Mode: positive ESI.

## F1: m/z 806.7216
strong (>30%): 535.4707 [C34H63O4+] 547.4714 [C35H63O4+]
medium (5-30%): 95.0850 [C7H11+] 97.1007 [C7H13+] 109.1008 [C8H13+] 121.1008 [C9H13+] 123.1165 [C9H15+] 135.1166 [C10H15+] 237.2207 [C16H29O+] 521.4558 [C33H61O4+] 549.4871 [C35H65O4+] 561.4861 [C36H65O4+]
weak (<5%): 137.1321 [C10H17+] 219.2104 [C16H27+]
-> triacylglycerol; TG 47:2; C50H92O6; [M+NH4]+. Sum composition; the individual chains are not resolved. Observed at 27.0 min.

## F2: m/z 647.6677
strong (>30%): 647.6696 [C44H87O2+ precursor]
medium (5-30%): 95.0851 [C7H11+] 97.1007 [C7H13+] 109.1008 [C8H13+] 111.1164 [C8H15+] 123.1165 [C9H15+] 125.1322 [C9H17+] 137.1323 [C10H17+] 255.2315 [C16H31O2+] 451.4504 [C30H59O2+] 611.6487 [C44H83+ (loss of 2 H2O)]
weak (<5%): 113.0958 [C7H13O+] 135.1167 [C10H15+] 151.1479 [C11H19+]
-> Composition C44H87O2+; not identified further. Observed at 26.9 min.

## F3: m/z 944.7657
strong (>30%): 91.0537 [C7H7+] 93.0694 [C7H9+] 95.0850 [C7H11+] 105.0694 [C8H9+] 107.0851 [C8H11+] 109.1008 [C8H13+] 119.0852 [C9H11+] 121.1009 [C9H13+] 131.0853 [C10H11+] 133.1009 [C10H13+] 135.1165 [C10H15+] 203.1791 [C15H23+] 623.5026 [C41H67O4+] 625.5173 [C41H69O4+]
-> triacylglycerol; TG 58:10; C61H98O6; [M+NH4]+. Sum composition; the individual chains are not resolved. Observed at 26.6 min.

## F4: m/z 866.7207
strong (>30%): 95.0850 [C7H11+] 121.1007 [C9H13+] 547.4715 [C35H63O4+] 567.4396 [C37H59O4+] 569.4551 [C37H61O4+] 601.5173 [C39H69O4+]
medium (5-30%): 93.0694 [C7H9+] 109.1008 [C8H13+] 119.0851 [C9H11+] 133.1008 [C10H13+] 135.1164 [C10H15+] 147.1165 [C11H15+] 265.2515 [C18H33O+] 311.2578 [C19H35O3+]
-> triacylglycerol; TG 52:7; C55H92O6; [M+NH4]+. Sum composition; the individual chains are not resolved. Observed at 26.5 min.

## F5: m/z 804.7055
strong (>30%): 533.4548 [C34H61O4+] 547.4709 [C35H63O4+]
medium (5-30%): 95.0850 [C7H11+] 109.1008 [C8H13+] 121.1007 [C9H13+] 123.1164 [C9H15+] 135.1165 [C10H15+] 219.2099 [C16H27+] 223.2051 [C15H27O+] 237.2207 [C16H29O+] 519.4395 [C33H59O4+]
weak (<5%): 97.1006 [C7H13+] 149.1321 [C11H17+] 561.4871 [C36H65O4+]
-> triacylglycerol; TG 47:3; C50H90O6; [M+NH4]+. Only the total of carbons and double bonds is known. Observed at 26.5 min.

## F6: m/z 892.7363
strong (>30%): 93.0694 [C7H9+] 95.0851 [C7H11+] 107.0852 [C8H11+] 109.1008 [C8H13+] 119.0853 [C9H11+] 121.1008 [C9H13+] 131.0853 [C10H11+] 133.1008 [C10H13+] 135.1165 [C10H15+] 161.1322 [C12H17+] 311.2577 [C19H35O3+] 573.4865 [C37H65O4+] 597.4872 [C39H65O4+] 621.4866 [C41H65O4+]
-> Level 3: TG 54:8 | C57H94O6 | [M+NH4]+. Observed at 26.5 min.

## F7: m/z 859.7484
strong (>30%): 91.8611 95.0852 [C7H11+] 97.1011 [C7H13+] 109.1011 [C8H13+] 133.1003 [C10H13+] 157.8222 165.0907 [C10H13O2+] 414.4978 547.4192 [C33H57NO5+•] 563.2399 662.3415 841.6900 841.8709
-> Composition C53H99N2O6+; not identified further. This ion alone may not settle the call. Observed at 27.0 min.

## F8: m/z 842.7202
strong (>30%): 311.2574 [C19H35O3+] 547.4708 [C35H63O4+] 571.4708 [C37H63O4+]
medium (5-30%): 95.0850 [C7H11+] 107.0851 [C8H11+] 109.1007 [C8H13+] 121.1008 [C9H13+] 135.1165 [C10H15+] 149.1321 [C11H17+] 163.1478 [C12H19+] 237.2208 [C16H29O+] 243.2099 [C18H27+] 261.2209 [C18H29O+] 545.4548 [C35H61O4+]
-> Level 3: TG 50:5 | C53H92O6 | [M+NH4]+. Observed at 26.6 min.

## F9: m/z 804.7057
strong (>30%): 533.4550 [C34H61O4+] 547.4711 [C35H63O4+]
medium (5-30%): 95.0850 [C7H11+] 109.1007 [C8H13+] 121.1007 [C9H13+] 123.1164 [C9H15+] 135.1165 [C10H15+] 237.2208 [C16H29O+] 509.4549 [C32H61O4+] 519.4405 [C33H59O4+] 531.4397 [C34H59O4+] 545.4540 [C35H61O4+] 559.4704 [C36H63O4+] 573.4854 [C37H65O4+]
-> Level 3: TG 47:3 | C50H90O6 | [M+NH4]+. Observed at 26.7 min.

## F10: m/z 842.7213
strong (>30%): 95.0849 [C7H11+] 109.1007 [C8H13+] 121.1008 [C9H13+] 123.1164 [C9H15+] 135.1166 [C10H15+] 161.1321 [C12H17+] 311.2574 [C19H35O3+] 521.4549 [C33H61O4+] 545.4556 [C35H61O4+] 547.4710 [C35H63O4+] 549.4863 [C35H65O4+] 569.4552 [C37H61O4+] 571.4708 [C37H63O4+] 575.5020 [C37H67O4+]
-> triacylglycerol; TG 50:5; C53H92O6; [M+NH4]+. Observed at 26.7 min.

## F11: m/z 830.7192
strong (>30%): 547.4713 [C35H63O4+] 559.4707 [C36H63O4+]
medium (5-30%): 95.0850 [C7H11+] 97.1006 [C7H13+] 109.1008 [C8H13+] 121.1008 [C9H13+] 123.1165 [C9H15+] 135.1165 [C10H15+] 137.1323 [C10H17+] 149.1321 [C11H17+] 237.2208 [C16H29O+] 533.4547 [C34H61O4+] 561.4869 [C36H65O4+] 812.8237
-> Lipid: TG 49:4 (C52H92O6, [M+NH4]+). Observed at 26.6 min.

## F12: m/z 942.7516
strong (>30%): 91.0538 [C7H7+] 93.0694 [C7H9+] 95.0851 [C7H11+] 105.0695 [C8H9+] 117.0696 [C9H9+] 119.0852 [C9H11+] 121.1009 [C9H13+] 131.0853 [C10H11+] 133.1009 [C10H13+] 145.1010 [C11H13+] 201.1635 [C15H21+] 203.1791 [C15H23+] 339.2886 [C21H39O3+] 623.5023 [C41H67O4+]
-> Likely formula C61H96O6 ([M+NH4]+, ion C61H100NO6+). Class: Glycerolipids. Observed at 26.4 min.

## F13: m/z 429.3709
strong (>30%): 165.0907 [C10H13O2+] 429.3721 [C29H49O2+ precursor]
medium (5-30%): 149.0958 [C10H13O+] 163.1115 [C11H15O+] 175.1114 [C12H15O+] 177.0908 [C11H13O2+] 191.1064 [C12H15O2+] 205.1221 [C13H17O2+] 219.1376 [C14H19O2+] 233.1532 [C15H21O2+]
weak (<5%): 289.2156 303.2315 [C20H31O2+] 401.3406 [C27H45O2+ (loss of C2H4)] 411.3616 [C29H47O+ (loss of H2O)]
-> Composition C29H49O2+; not identified further. Class: Prenol lipids. Observed at 26.6 min.

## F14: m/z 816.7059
strong (>30%): 95.0850 [C7H11+] 121.1009 [C9H13+] 135.1165 [C10H15+] 237.2212 [C16H29O+] 311.2572 [C19H35O3+] 521.4547 [C33H61O4+] 543.4397 [C35H59O4+] 545.4550 [C35H61O4+] 547.4717 [C35H63O4+] 549.4865 [C35H65O4+] 816.7012 [C51H94NO6+ precursor]
medium (5-30%): 109.1008 [C8H13+] 149.1322 [C11H17+] 313.2732 [C19H37O3+]
-> triacylglycerol; TG 48:4; C51H90O6; [M+NH4]+. Only the total of carbons and double bonds is known. Observed at 26.7 min.

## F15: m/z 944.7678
strong (>30%): 91.0537 [C7H7+] 93.0694 [C7H9+] 95.0850 [C7H11+] 105.0694 [C8H9+] 117.0695 [C9H9+] 119.0851 [C9H11+] 121.1008 [C9H13+] 131.0852 [C10H11+] 133.1008 [C10H13+] 147.1165 [C11H15+] 203.1790 [C15H23+] 269.2256 [C20H29+] 337.2731 [C21H37O3+] 623.5024 [C41H67O4+]
-> Lipid: TG 58:10 (C61H98O6, [M+NH4]+). Observed at 26.8 min.

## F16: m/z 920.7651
strong (>30%): 95.0850 [C7H11+] 121.1008 [C9H13+] 261.2208 [C18H29O+] 595.4714 [C39H63O4+] 597.4866 [C39H65O4+] 625.5173 [C41H69O4+]
medium (5-30%): 93.0694 [C7H9+] 107.0851 [C8H11+] 109.1008 [C8H13+] 119.0852 [C9H11+] 133.1009 [C10H13+] 135.1165 [C10H15+] 149.1321 [C11H17+] 623.5018 [C41H67O4+]
-> Lipid: TG 56:8 (C59H98O6, [M+NH4]+). Sum composition; the individual chains are not resolved. Observed at 26.7 min.

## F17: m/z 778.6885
strong (>30%): 507.4398 [C32H59O4+] 511.3412 512.3443 547.4716 [C35H63O4+]
medium (5-30%): 95.0851 [C7H11+] 97.1008 [C7H13+] 109.1008 [C8H13+] 123.1166 [C9H15+] 135.1166 [C10H15+] 237.2209 [C16H29O+] 519.4401 [C33H59O4+] 521.4559 [C33H61O4+] 533.4554 [C34H61O4+] 535.4711 [C34H63O4+]
-> Lipid: TG 45:2 (C48H88O6, [M+NH4]+). Only the total of carbons and double bonds is known. Observed at 26.5 min.

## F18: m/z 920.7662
strong (>30%): 93.0694 [C7H9+] 95.0851 [C7H11+] 107.0852 [C8H11+] 109.1009 [C8H13+] 119.0853 [C9H11+] 121.1009 [C9H13+] 133.1009 [C10H13+] 135.1166 [C10H15+] 203.1792 [C15H23+] 337.2733 [C21H37O3+] 599.5028 [C39H67O4+] 623.5026 [C41H67O4+] 625.5183 [C41H69O4+]
medium (5-30%): 105.0695 [C8H9+]
-> [M+NH4]+ of TG 56:8, C59H98O6 (rule-based lipid annotation). Only the total of carbons and double bonds is known. Observed at 26.9 min.

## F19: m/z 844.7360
strong (>30%): 547.4714 [C35H63O4+] 573.4861 [C37H65O4+]
medium (5-30%): 95.0850 [C7H11+] 109.1008 [C8H13+] 121.1009 [C9H13+] 123.1165 [C9H15+] 135.1165 [C10H15+] 137.1322 [C10H17+] 149.1321 [C11H17+] 219.2105 [C16H27+] 237.2209 [C16H29O+] 263.2363 [C18H31O+] 311.2578 [C19H35O3+] 826.8356
-> triacylglycerol; TG 50:4; C53H94O6; [M+NH4]+. Observed at 26.9 min.

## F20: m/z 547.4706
strong (>30%): 95.0850 [C7H11+] 97.1007 [C7H13+] 109.1008 [C8H13+] 121.1009 [C9H13+] 123.1165 [C9H15+] 135.1166 [C10H15+] 237.2208 [C16H29O+] 547.4705 [C35H63O4+ precursor]
medium (5-30%): 93.0694 [C7H9+] 107.0852 [C8H11+] 111.1164 [C8H15+] 137.1323 [C10H17+] 149.1322 [C11H17+] 219.2104 [C16H27+]
-> Composition C35H63O4+; not identified further. Class: Glycerolipids. Observed at 26.9 min.

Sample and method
Source given for the study: soil microbial community
Mass spectrometer: LTQ Orbitrap Velos Pro
Run details: method: LC-MS/MS positive mode, reversed-phase lipidomics; material: arid grassland soil; time: 10 min after wet-up; treatment: rewetting with water to 19% gravimetric water
Dataset: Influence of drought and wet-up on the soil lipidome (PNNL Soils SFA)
